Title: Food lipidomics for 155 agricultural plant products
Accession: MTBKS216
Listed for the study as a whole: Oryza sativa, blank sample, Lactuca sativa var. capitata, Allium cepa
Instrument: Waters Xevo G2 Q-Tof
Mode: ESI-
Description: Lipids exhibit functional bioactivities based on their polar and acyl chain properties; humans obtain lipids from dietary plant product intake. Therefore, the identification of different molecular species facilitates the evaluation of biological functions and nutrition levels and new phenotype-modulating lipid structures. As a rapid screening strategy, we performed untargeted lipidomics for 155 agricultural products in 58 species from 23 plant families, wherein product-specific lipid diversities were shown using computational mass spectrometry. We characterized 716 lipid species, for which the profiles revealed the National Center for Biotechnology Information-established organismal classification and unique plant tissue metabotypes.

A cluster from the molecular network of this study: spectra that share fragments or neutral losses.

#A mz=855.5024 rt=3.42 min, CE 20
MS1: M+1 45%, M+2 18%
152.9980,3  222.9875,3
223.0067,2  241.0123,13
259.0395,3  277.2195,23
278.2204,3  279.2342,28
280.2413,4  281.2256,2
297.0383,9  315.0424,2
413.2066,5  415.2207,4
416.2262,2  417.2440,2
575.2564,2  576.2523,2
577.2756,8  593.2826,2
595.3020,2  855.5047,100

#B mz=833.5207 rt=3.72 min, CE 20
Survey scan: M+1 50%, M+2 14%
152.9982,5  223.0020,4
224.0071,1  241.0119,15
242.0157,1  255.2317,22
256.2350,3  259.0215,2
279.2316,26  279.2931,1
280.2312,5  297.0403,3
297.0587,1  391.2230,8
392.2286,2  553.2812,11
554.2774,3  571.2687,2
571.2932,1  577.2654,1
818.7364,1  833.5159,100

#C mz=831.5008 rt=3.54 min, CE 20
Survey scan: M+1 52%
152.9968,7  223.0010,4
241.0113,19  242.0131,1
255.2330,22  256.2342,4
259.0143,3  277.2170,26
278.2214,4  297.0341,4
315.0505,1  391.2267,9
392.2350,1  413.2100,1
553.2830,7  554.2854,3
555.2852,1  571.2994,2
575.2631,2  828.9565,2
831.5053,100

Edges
B vs C: delta m/z 2.0198, +H2
A vs C: delta m/z 24.0016, +C2

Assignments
B: Fragments are those of a phosphatidylinositol. Mass fits PI 16:0_18:2, C43H79O13P, as [M-H]-.
C: [M-H]- of PI 16:0_18:3, C43H77O13P (rule-based lipid annotation).
A: Fragments are those of a phosphatidylinositol. Mass fits PI 18:2_18:3, C45H77O13P, as [M-H]-.
